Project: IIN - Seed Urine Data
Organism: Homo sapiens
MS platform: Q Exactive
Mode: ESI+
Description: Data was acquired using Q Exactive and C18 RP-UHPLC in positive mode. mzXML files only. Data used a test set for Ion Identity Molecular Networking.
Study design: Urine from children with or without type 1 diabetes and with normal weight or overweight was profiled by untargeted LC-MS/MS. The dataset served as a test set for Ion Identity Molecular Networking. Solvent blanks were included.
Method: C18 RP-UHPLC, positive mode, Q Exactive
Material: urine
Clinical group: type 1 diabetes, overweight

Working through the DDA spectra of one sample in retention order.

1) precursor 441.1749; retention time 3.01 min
- 69.0337 = 5 <C4H5O+>
- 83.0492 = 8 <C5H7O+>
- 109.0283 = 10 <C6H5O2+>
- 109.0647 = 6 <C7H9O+>
- 111.0441 = 5 <C6H7O2+>
- 119.0855 = 4 <C9H11+>
- 121.0647 = 14 <C8H9O+>
- 135.0803 = 20 <C9H11O+>
- 137.0596 = 6 <C8H9O2+>
- 149.0961 = 12 <C10H13O+>
- 159.1167 = 9 <C12H15+>
- 163.0752 = 16 <C10H11O2+>
- 173.0962 = 11 <C12H13O+>
- 173.1323 = 25 <C13H17+>
- 185.1323 = 4 <C14H17+>
- 186.1039 = 4
- 187.1116 = 59 <C13H15O+>
- 191.0702 = 10 <C11H11O3+>
- 201.1272 = 59 <C14H17O+>
- 205.1222 = 20 <C13H17O2+>
- 211.1117 = 8 <C15H15O+>
- 219.1380 = 13 <C14H19O2+>
- 229.1222 = 74 <C15H17O2+>
- 230.1255 = 5
- 247.1326 = 100 <C15H19O3+>
- 248.1359 = 7
C21H29O10+; most likely C21H28O10 as [M+H]+. No structure assigned.

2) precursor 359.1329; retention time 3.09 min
- 85.0285 = 11 <C4H5O2+>
- 114.0661 = 20
- 183.1014 = 100 <C10H15O3+>
- 184.1052 = 5
- 184.1329 = 7
C14H24NaO9+; most likely C14H24O9 as [M+Na]+. No structure assigned.

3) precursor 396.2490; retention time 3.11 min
- 60.0812 = 25 <C3H10N+>
- 85.0284 = 93 <C4H5O2+>
- 87.0553 = 19 <C3H7N2O+>
- 91.0542 = 12 <C7H7+>
- 93.0702 = 8 <C7H9+>
- 105.0698 = 24 <C8H9+>
- 114.0661 = 6 <C4H8N3O+>
- 119.0855 = 6 <C9H11+>
- 130.0863 = 8 <C6H12NO2+>
- 131.0851 = 8 <C10H11+>
- 133.1010 = 100 <C10H13+>
- 134.1045 = 6
- 139.1115 = 10 <C9H15O+>
- 144.1019 = 16 <C7H14NO2+>
- 147.1168 = 22 <C11H15+>
- 157.0495 = 16 <C7H9O4+>
- 157.1015 = 7 <C12H13+>
- 157.1221 = 16 <C9H17O2+>
- 167.1065 = 5 <C10H15O2+>
- 175.1115 = 23 <C12H15O+>
- 185.1172 = 6 <C10H17O3+>
- 203.1277 = 22 <C10H19O4+>
- 221.1140 = 8 <C8H17N2O5+>
- 277.1428 = 27 <C16H21O4+>
- 336.2166 = 14 <C19H30NO4+ (CH4N2O lost)>
- 353.2434 = 28 <C19H33N2O4+ (HNCO lost)>
- 379.2226 = 32 <C20H31N2O5+ (NH3 lost)>
- 396.2491 = 77 <C20H34N3O5+ precursor>
Formula only (level 4): C20H33N3O5, [M+H]+.

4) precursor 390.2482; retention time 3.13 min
- 60.0812 = 21 <C3H10N+>
- 67.0545 = 4 <C5H7+>
- 71.0858 = 6 <C5H11+>
- 81.0701 = 8 <C6H9+>
- 85.0284 = 64 <C4H5O2+>
- 105.0698 = 5 <C8H9+>
- 107.0491 = 15 <C7H7O+>
- 119.0854 = 6 <C9H11+>
- 133.1010 = 6 <C10H13+>
- 135.1165 = 4 <C10H15+>
- 144.1017 = 7 <C7H14NO2+>
- 147.1167 = 32 <C11H15+>
- 149.0233 = 36 <C8H5O3+>
- 149.0956 = 5 <C10H13O+>
- 157.1011 = 8 <C12H13+>
- 162.1126 = 6 <C7H16NO3+>
- 165.1273 = 13 <C11H17O+>
- 167.0335 = 4 <C8H7O4+>
- 175.1119 = 15 <C12H15O+>
- 187.1329 = 6 <C10H19O3+>
- 193.1223 = 15 <C12H17O2+>
- 197.1065 = 5
- 211.1323 = 5 <C12H19O3+>
- 215.1172 = 7
- 229.1435 = 10 <C12H21O4+>
- 267.1588 = 10
- 271.1534 = 9 <C14H23O5+>
- 390.2483 = 100 <C19H36NO7+ precursor>
C19H36NO7+; most likely C19H35NO7 as [M+H]+. No structure assigned.

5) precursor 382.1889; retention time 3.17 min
- 55.0546 = 5 <C4H7+>
- 61.0110 = 10 <C2H5S+>
- 83.0856 = 9 <C6H11+>
- 85.0284 = 4 <C4H5O2+>
- 97.1011 = 36 <C7H13+>
- 107.0854 = 4 <C8H11+>
- 115.0576 = 4 <C6H11S+>
- 125.0960 = 63 <C8H13O+>
- 143.1066 = 21 <C8H15O2+>
- 203.1098 = 100 <C10H19O2S+>
- 204.1132 = 5
- 298.1465 = 10 <C15H24NO3S+ (CH8O4 lost)>
- 346.1683 = 11 <C16H28NO5S+ (2 H2O lost)>
- 364.1787 = 34 <C16H30NO6S+ (H2O lost)>
- 382.1880 = 14 <C16H32NO7S+ precursor>
Ion formula probably C16H32NO7S+.

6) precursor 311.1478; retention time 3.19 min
- 81.0699 = 39 <C6H9+>
- 93.0698 = 67 <C7H9+>
- 95.0854 = 20 <C7H11+>
- 105.0697 = 28 <C8H9+>
- 107.0854 = 100 <C8H11+>
- 119.0854 = 16 <C9H11+>
- 121.1010 = 19 <C9H13+>
- 123.0802 = 32 <C8H11O+>
- 131.0854 = 13 <C10H11+>
- 133.1010 = 16 <C10H13+>
- 135.1166 = 81 <C10H15+>
- 145.1010 = 18 <C11H13+>
- 147.1166 = 20 <C11H15+>
- 153.1272 = 14 <C10H17O+>
- 159.1167 = 17 <C12H15+>
- 163.1115 = 37 <C11H15O+>
- 165.1272 = 20 <C11H17O+>
- 177.1271 = 13 <C12H17O+>
- 185.0442 = 15 <C8H9O5+>
- 205.1220 = 15 <C13H17O2+>
- 223.1327 = 24 <C13H19O3+ (C3H4O3 lost)>
- 229.1220 = 15 <C15H17O2+ (CH6O4 lost)>
- 236.1404 = 13 <C14H20O3+•>
- 247.1324 = 39 <C15H19O3+ (CH2O2 + H2O lost)>
- 265.1428 = 47 <C15H21O4+ (CH2O2 lost)>
- 275.1271 = 16 <C16H19O4+ (2 H2O lost)>
- 293.1375 = 40 <C16H21O5+ (H2O lost)>
- 311.1477 = 51 <C16H23O6+ precursor>
The ion is C16H23O6+.

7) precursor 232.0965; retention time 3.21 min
- 91.0541 = 23 <C7H7+>
- 158.0964 = 21 <C11H12N+ (C2H2O3 lost)>
- 186.0912 = 100 <C12H12NO+ (CH2O2 lost)>
- 187.0947 = 7
C13H14NO3+; most likely C13H13NO3 as [M+H]+. No structure assigned.

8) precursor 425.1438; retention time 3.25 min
- 69.0701 = 11 <C5H9+>
- 81.0700 = 19 <C6H9+>
- 85.0284 = 36 <C4H5O2+>
- 95.0855 = 10 <C7H11+>
- 107.0854 = 9 <C8H11+>
- 115.0752 = 10 <C6H11O2+>
- 141.0181 = 24 <C6H5O4+>
- 143.1066 = 25 <C8H15O2+>
- 149.0962 = 17 <C10H13O+>
- 149.1324 = 18 <C11H17+>
- 153.0546 = 17 <C8H9O3+>
- 161.1171 = 15 <C8H17O3+>
- 165.0546 = 24 <C9H9O3+>
- 169.1224 = 10 <C10H17O2+>
- 177.1273 = 16 <C12H17O+>
- 180.1019 = 11
- 189.0907 = 29 <C12H13O2+>
- 195.1379 = 38 <C12H19O2+>
- 196.1407 = 9
- 203.1068 = 52 <C13H15O2+>
- 207.1015 = 100 <C12H15O3+>
- 213.1481 = 14 <C12H21O3+>
- 221.1172 = 19 <C13H17O3+>
- 231.1016 = 38 <C14H15O3+>
- 249.1112 = 35 <C14H17O4+>
- 267.1223 = 18 <C14H19O5+>
- 407.1329 = 12 <C20H23O9+ (H2O lost)>
- 425.1426 = 19 <C20H25O10+ precursor>
The ion is C20H25O10+.

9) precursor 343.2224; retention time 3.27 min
- 60.0811 = 19 <C3H10N+>
- 81.0700 = 6 <C6H9+>
- 85.0284 = 100 <C4H5O2+>
- 103.0389 = 5 <C4H7O3+>
- 123.1168 = 6 <C9H15+>
- 144.1018 = 10 <C7H14NO2+>
- 158.0963 = 18 <C11H12N+>
- 200.1279 = 4 <C10H18NO3+>
- 343.2229 = 96 <C17H31N2O5+ precursor>
C17H31N2O5+; most likely C17H30N2O5 as [M+H]+. No structure assigned.

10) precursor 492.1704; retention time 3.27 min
- 61.0401 = 8
- 85.0285 = 8 <C4H5O2+>
- 133.1011 = 5 <C10H13+>
- 141.0184 = 8 <C6H5O4+>
- 179.0701 = 28 <C10H11O3+>
- 203.1096 = 11
- 203.1431 = 9 <C14H19O+>
- 219.1375 = 10 <C14H19O2+>
- 221.0809 = 75 <C12H13O4+>
- 221.1540 = 15 <C14H21O2+>
- 227.0956 = 10
- 235.0961 = 8 <C13H15O4+>
- 237.0759 = 8 <C12H13O5+>
- 237.1484 = 6 <C14H21O3+>
- 239.0913 = 88 <C12H15O5+>
- 245.1071 = 7
- 245.1535 = 6 <C16H21O2+>
- 263.0911 = 22 <C14H15O5+>
- 263.1268 = 6 <C15H19O4+>
- 281.1016 = 100 <C14H17O6+>
- 282.1054 = 7
- 297.0998 = 7
- 299.1119 = 62 <C14H19O7+>
- 320.1494 = 6 <C17H22NO5+>
- 403.1281 = 20
- 404.1302 = 11 <C17H24O11+•>
- 421.1116 = 18 <C20H21O10+ (H9NO3 lost)>
- 439.1229 = 34 <C20H23O11+ (2 H2O + NH3 lost)>
C20H30NO13+; most likely C20H26O13 as [M+NH4]+. No structure assigned.

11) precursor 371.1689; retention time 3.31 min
- 67.0545 = 9 <C5H7+>
- 69.0701 = 6 <C5H9+>
- 71.0857 = 15 <C5H11+>
- 79.0543 = 14 <C6H7+>
- 81.0700 = 17 <C6H9+>
- 85.0284 = 11 <C4H5O2+>
- 93.0698 = 28 <C7H9+>
- 95.0854 = 7 <C7H11+>
- 99.0803 = 22 <C6H11O+>
- 103.0389 = 6 <C4H7O3+>
- 107.0854 = 21 <C8H11+>
- 121.1010 = 13 <C9H13+>
- 135.1166 = 8 <C10H15+>
- 149.1324 = 100 <C11H17+>
- 150.1359 = 5
- 159.1167 = 6 <C12H15+>
- 167.1429 = 11 <C11H19O+>
- 177.1272 = 11 <C12H17O+>
- 195.1376 = 7 <C12H19O2+>
- 197.0806 = 18 <C10H13O4+>
- 213.1480 = 5 <C12H21O3+>
- 293.1377 = 4 <C16H21O5+ (C2H6O3 lost)>
The ion is C18H27O8+. This ion alone may not settle the call.

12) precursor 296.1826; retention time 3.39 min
- 61.0400 = 30
- 79.0543 = 9 <C6H7+>
- 81.0698 = 4 <C6H9+>
- 84.0445 = 10 <C4H6NO+>
- 84.0808 = 4 <C5H10N+>
- 85.0284 = 100 <C4H5O2+>
- 91.0540 = 5 <C7H7+>
- 93.0697 = 7 <C7H9+>
- 95.0603 = 4
- 105.0697 = 18 <C8H9+>
- 107.0854 = 25 <C8H11+>
- 119.0852 = 4 <C9H11+>
- 121.1009 = 7 <C9H13+>
- 129.0655 = 16
- 130.0498 = 35 <C5H8NO3+>
- 131.0854 = 14 <C10H11+>
- 135.0803 = 7 <C9H11O+>
- 147.0762 = 20
- 149.0961 = 25 <C10H13O+>
- 164.1064 = 4
- 166.1222 = 7 <C10H16NO+>
- 237.1120 = 6
- 252.1499 = 5
- 261.1477 = 6
- 296.1853 = 28 <C14H27NNaO4+ precursor>
The ion is C14H27NNaO4+. This ion alone may not settle the call.
